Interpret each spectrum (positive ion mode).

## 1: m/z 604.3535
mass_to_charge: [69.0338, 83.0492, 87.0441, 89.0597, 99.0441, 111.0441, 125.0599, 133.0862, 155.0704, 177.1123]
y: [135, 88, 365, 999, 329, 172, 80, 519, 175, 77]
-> Likely formula C26H50O14 ([M+NH4]+, ion C26H54NO14+). Observed at 163 s.
Peaks: 69.0338: C4H5O+; 83.0492: C5H7O+; 87.0441: C4H7O2+; 89.0597: C4H9O2+; 99.0441: C5H7O2+; 111.0441: C6H7O2+; 125.0599: C7H9O2+; 133.0862: C6H13O3+; 155.0704: C8H11O3+; 177.1123: C8H17O4+

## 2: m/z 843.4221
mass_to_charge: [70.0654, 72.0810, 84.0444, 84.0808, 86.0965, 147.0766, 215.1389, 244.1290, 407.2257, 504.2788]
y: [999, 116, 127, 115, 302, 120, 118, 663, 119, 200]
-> Likely formula C38H60N8O12 ([M+Na]+, ion C38H60N8NaO12+). Class: Polypeptides. Another ion of the same compound would help confirm this. Observed at 184 s.
Peaks: 70.0654: C4H8N+; 72.0810: C4H10N+; 84.0444: C4H6NO+; 84.0808: C5H10N+; 86.0965: C5H12N+; 147.0766: C5H11N2O3+; 215.1389: C10H19N2O3+

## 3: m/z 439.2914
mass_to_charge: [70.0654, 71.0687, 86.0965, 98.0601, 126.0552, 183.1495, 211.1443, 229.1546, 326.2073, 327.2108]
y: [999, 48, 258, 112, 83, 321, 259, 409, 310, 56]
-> Likely formula C22H38N4O5 ([M+H]+, ion C22H39N4O5+). Class: Polypeptides. Observed at 163 s.
Peaks: 70.0654: C4H8N+; 86.0965: C5H12N+; 98.0601: C5H8NO+; 126.0552: C6H8NO2+; 183.1495: C10H19N2O+; 211.1443: C11H19N2O2+; 229.1546: C11H21N2O3+; 326.2073: C16H28N3O4+
Chance of each structure for C22H38N4O5 [M+H]+: CC(C)CC(N)C(=O)N1CCCC1C(=O)N1CCCC1C(=O)NC(CC(C)C)C(=O)O: 0.04; CCC(C)C(NC(=O)C1CCCN1C(=O)C1CCCN1C(=O)C(N)CC(C)C)C(=O)O (in silico): 0.04; CCC(C)C(N)C(=O)N1CCCC1C(=O)N1CCCC1C(=O)NC(C(=O)O)C(C)CC (in silico): 0.03; CCC(C)C(N)C(=O)N1CCCC1C(=O)N1CCCC1C(=O)NC(CC(C)C)C(=O)O (in silico): 0.03; something else: 0.86

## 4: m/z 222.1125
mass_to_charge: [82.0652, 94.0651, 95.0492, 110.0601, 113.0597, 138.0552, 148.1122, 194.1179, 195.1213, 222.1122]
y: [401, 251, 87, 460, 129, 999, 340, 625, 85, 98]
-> Likely formula C12H15NO3 ([M+H]+, ion C12H16NO3+). Observed at 198 s.
Peaks: 82.0652: C5H8N+; 94.0651: C6H8N+; 95.0492: C6H7O+; 110.0601: C6H8NO+; 113.0597: C6H9O2+; 138.0552: C7H8NO2+; 148.1122: C10H14N+; 194.1179: C11H16NO2+; 222.1122: precursor
Chance of each structure for C12H15NO3 [M+H]+: CCC(C)C1C(=O)OCc2ccc(C=O)n21: 0.42; Cc1ccc(C=O)n1C1C(=O)OC(C)C1C (in silico): 0.03; something else: 0.55

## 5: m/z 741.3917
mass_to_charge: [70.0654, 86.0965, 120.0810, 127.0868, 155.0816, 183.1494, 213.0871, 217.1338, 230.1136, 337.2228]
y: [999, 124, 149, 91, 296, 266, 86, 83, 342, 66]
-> The ion is C36H53N8O9+. Observed at 165 s.
Peaks: 70.0654: C4H8N+; 86.0965: C5H12N+; 120.0810: C8H10N+; 127.0868: C6H11N2O+; 155.0816: C7H11N2O2+; 183.1494: C10H19N2O+; 213.0871: C9H13N2O4+; 217.1338: C13H17N2O+; 230.1136: C9H16N3O4+

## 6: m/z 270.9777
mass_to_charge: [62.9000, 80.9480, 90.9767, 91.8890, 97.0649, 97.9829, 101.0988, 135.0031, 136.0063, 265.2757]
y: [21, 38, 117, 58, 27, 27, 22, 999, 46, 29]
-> No annotation. Observed at 288 s.

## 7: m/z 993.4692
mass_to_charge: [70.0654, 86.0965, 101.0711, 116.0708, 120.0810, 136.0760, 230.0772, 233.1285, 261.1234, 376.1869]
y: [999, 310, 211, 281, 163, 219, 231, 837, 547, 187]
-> The ion is C47H65N10O14+. Class: Polypeptides. Observed at 186 s.
Peaks: 70.0654: C4H8N+; 86.0965: C5H12N+; 101.0711: C4H9N2O+; 116.0708: C5H10NO2+; 120.0810: C8H10N+; 136.0760: C8H10NO+; 230.0772: C8H12N3O5+; 233.1285: C13H17N2O2+; 261.1234: C14H17N2O3+; 376.1869: C19H26N3O5+

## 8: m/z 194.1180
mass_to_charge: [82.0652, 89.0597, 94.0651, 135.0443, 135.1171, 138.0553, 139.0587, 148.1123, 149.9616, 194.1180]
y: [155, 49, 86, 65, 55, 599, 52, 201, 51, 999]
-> The ion is C11H16NO2+. Possibly formed in the source. Observed at 198 s.
Peaks: 82.0652: C5H8N+; 94.0651: C6H8N+; 135.0443: C8H7O2+; 135.1171: C10H15+; 138.0553: C7H8NO2+; 148.1123: C10H14N+; 194.1180: precursor

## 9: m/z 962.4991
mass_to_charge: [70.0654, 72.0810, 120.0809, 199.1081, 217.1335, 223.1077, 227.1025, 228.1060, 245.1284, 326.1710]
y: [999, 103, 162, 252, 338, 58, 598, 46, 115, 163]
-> The ion is C48H68N9O12+. Observed at 197 s.
Peaks: 70.0654: C4H8N+; 72.0810: C4H10N+; 120.0809: C8H10N+; 199.1081: C9H15N2O3+; 217.1335: C13H17N2O+; 223.1077: C11H15N2O3+; 227.1025: C10H15N2O4+; 245.1284: C14H17N2O2+; 326.1710: C15H24N3O5+

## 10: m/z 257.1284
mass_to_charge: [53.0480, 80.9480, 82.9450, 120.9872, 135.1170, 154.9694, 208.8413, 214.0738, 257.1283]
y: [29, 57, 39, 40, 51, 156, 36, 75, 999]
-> No annotation. Observed at 263 s.

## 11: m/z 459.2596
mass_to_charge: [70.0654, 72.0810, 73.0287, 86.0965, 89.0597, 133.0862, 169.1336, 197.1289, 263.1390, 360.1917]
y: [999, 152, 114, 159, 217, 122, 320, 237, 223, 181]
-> Likely formula C24H34N4O5 ([M+H]+, ion C24H35N4O5+). Class: Polypeptides. Observed at 165 s.
Peaks: 70.0654: C4H8N+; 72.0810: C4H10N+; 73.0287: C3H5O2+; 86.0965: C5H12N+; 169.1336: C9H17N2O+; 197.1289: C10H17N2O2+; 263.1390: C14H19N2O3+; 360.1917: C19H26N3O4+
Chance of each structure for C24H34N4O5 [M+H]+: CC(C)C(N)C(=O)N1CCCC1C(=O)N1CCCC1C(=O)NC(Cc1ccccc1)C(=O)O (in silico): 0.22; something else: 0.78

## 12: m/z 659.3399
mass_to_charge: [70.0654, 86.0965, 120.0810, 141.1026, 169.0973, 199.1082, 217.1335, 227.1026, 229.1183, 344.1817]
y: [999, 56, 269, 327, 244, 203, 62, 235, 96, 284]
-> The ion is C32H47N6O9+. Class: Carboxylic acids and derivatives. Observed at 173 s.
Peaks: 70.0654: C4H8N+; 86.0965: C5H12N+; 120.0810: C8H10N+; 141.1026: C7H13N2O+; 169.0973: C8H13N2O2+; 199.1082: C9H15N2O3+; 217.1335: C13H17N2O+; 227.1026: C10H15N2O4+; 229.1183: C10H17N2O4+; 344.1817: C15H26N3O6+

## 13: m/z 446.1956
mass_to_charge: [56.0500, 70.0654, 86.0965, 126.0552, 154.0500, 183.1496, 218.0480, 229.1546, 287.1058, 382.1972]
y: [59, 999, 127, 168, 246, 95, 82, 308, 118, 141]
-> Likely formula C19H31N3O7S ([M+H]+, ion C19H32N3O7S+). Observed at 160 s.
Peaks: 56.0500: C3H6N+; 70.0654: C4H8N+; 86.0965: C5H12N+; 126.0552: C6H8NO2+; 154.0500: C7H8NO3+; 183.1496: C10H19N2O+; 218.0480: C8H12NO4S+; 229.1546: C11H21N2O3+; 287.1058: C12H19N2O4S+; 382.1972: C18H28N3O6+

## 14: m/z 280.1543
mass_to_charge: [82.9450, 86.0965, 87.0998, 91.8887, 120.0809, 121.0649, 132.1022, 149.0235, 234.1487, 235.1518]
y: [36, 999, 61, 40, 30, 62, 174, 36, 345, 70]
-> The ion is C15H22NO4+. Class: Carboxylic acids and derivatives. Observed at 226 s.
Peaks: 86.0965: C5H12N+; 121.0649: C8H9O+; 132.1022: C6H14NO2+; 234.1487: C14H20NO2+

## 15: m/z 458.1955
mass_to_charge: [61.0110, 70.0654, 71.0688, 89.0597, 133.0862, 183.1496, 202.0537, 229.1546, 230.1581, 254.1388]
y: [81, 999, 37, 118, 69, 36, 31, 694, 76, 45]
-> Likely formula C20H31N3O7S ([M+H]+, ion C20H32N3O7S+). Class: Carboxylic acids and derivatives. Observed at 193 s.
Peaks: 61.0110: C2H5S+; 70.0654: C4H8N+; 89.0597: C4H9O2+; 133.0862: C6H13O3+; 229.1546: C11H21N2O3+; 254.1388: C13H20NO4+

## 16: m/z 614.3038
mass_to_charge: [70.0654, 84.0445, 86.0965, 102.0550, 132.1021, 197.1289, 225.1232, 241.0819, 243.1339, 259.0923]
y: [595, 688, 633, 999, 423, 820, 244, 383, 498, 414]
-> Likely formula C27H43N5O11 ([M+H]+, ion C27H44N5O11+). Class: Polypeptides. Observed at 185 s.
Peaks: 70.0654: C4H8N+; 84.0445: C4H6NO+; 86.0965: C5H12N+; 102.0550: C4H8NO2+; 132.1021: C6H14NO2+; 197.1289: C10H17N2O2+; 225.1232: C11H17N2O3+; 241.0819: C10H13N2O5+; 243.1339: C11H19N2O4+; 259.0923: C10H15N2O6+
Chance of each structure for C27H43N5O11 [M+H]+: CC(C)CC(NC(=O)C(CCC(=O)O)NC(=O)C(CCC(=O)O)NC(=O)C(CC(C)C)NC(=O)C1CCC(=O)N1)C(=O)O (in silico): 0.11; CCC(C)C(NC(=O)C(CCC(=O)O)NC(=O)C(CCC(=O)O)NC(=O)C(NC(=O)C1CCC(=O)N1)C(C)CC)C(=O)O (in silico): 0.05; something else: 0.84

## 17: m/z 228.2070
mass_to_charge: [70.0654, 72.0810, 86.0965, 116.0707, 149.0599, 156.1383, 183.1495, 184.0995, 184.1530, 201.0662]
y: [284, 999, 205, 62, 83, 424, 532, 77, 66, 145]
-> The ion is C12H26N3O+. Observed at 190 s.
Peaks: 70.0654: C4H8N+; 72.0810: C4H10N+; 86.0965: C5H12N+; 156.1383: C9H18NO+; 183.1495: C10H19N2O+

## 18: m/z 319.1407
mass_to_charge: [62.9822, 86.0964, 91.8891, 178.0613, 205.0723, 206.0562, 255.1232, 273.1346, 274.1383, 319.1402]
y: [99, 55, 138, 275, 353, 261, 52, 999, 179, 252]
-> Likely formula C15H18N4O4 ([M+H]+, ion C15H19N4O4+). Class: Carboxylic acids and derivatives. Observed at 203 s.
Peaks: 86.0964: C5H12N+; 178.0613: C8H8N3O2+; 205.0723: C9H9N4O2+; 206.0562: C9H8N3O3+; 273.1346: C14H17N4O2+; 319.1402: precursor
Chance of each structure for C15H18N4O4 [M+H]+: CCC(C)C(NC(=O)c1ccc2nc(C)[nH]c(=O)c2n1)C(=O)O (in silico): 0.15; something else: 0.85

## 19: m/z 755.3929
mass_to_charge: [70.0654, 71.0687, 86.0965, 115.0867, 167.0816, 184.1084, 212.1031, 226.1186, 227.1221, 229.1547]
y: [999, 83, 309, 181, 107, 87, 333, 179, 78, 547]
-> Likely formula C33H54N8O12 ([M+H]+, ion C33H55N8O12+). Class: Peptidomimetics. Observed at 164 s.
Peaks: 70.0654: C4H8N+; 86.0965: C5H12N+; 115.0867: C5H11N2O+; 167.0816: C8H11N2O2+; 184.1084: C8H14N3O2+; 212.1031: C9H14N3O3+; 226.1186: C10H16N3O3+; 229.1547: C11H21N2O3+
Chance of each structure for C33H54N8O12 [M+H]+: CCC(C)C(NC(=O)C1CCCN1C(=O)C(CC(N)=O)NC(=O)C1CCCN1C(=O)C(NC(=O)C(CC(=O)O)NC(=O)C(N)CO)C(C)CC)C(=O)O (in silico): 0.10; something else: 0.90

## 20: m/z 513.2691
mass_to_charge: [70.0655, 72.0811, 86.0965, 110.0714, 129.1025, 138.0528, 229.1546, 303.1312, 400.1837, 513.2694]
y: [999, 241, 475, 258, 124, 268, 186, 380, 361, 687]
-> Likely formula C25H38N4O6 ([M+Na]+, ion C25H38N4NaO6+). Observed at 161 s.
Peaks: 70.0655: C4H8N+; 72.0811: C4H10N+; 86.0965: C5H12N+; 110.0714: C5H8N3+; 129.1025: C6H13N2O+; 138.0528: C5H9NNaO2+; 229.1546: C11H21N2O3+; 400.1837: C19H27N3NaO5+; 513.2694: precursor
Chance of each structure for C25H38N4O6 [M+Na]+: tyrosyl-l-valyl-l-prolyl-l-leucine, CC(C)CC(NC(=O)C1CCCN1C(=O)C(NC(=O)C(N)Cc1ccc(O)cc1)C(C)C)C(=O)O: 0.12; CCC(C)C(NC(=O)C1CCCN1C(=O)C(NC(=O)C(N)Cc1ccc(O)cc1)C(C)C)C(=O)O (in silico): 0.04; something else: 0.84

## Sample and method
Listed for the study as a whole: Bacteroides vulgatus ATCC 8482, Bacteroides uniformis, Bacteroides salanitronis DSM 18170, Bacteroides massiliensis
Mass spectrometer: Q Exactive
Preparation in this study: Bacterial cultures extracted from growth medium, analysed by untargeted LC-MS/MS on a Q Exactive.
Study design: Gut bacterial monocultures were grown in vitro with or without bile acids added to the growth medium. Cultures were sampled at 0 and 72 hours to see how bacteria modify bile acids. Medium-only controls and blanks are included.
This injection: strain: Lactobacillus johnsonii; time: 72 h; material: bacterial culture; treatment: no bile acids (control)
Data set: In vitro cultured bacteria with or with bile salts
Tags: Bile acids, Mono-culture
MassIVE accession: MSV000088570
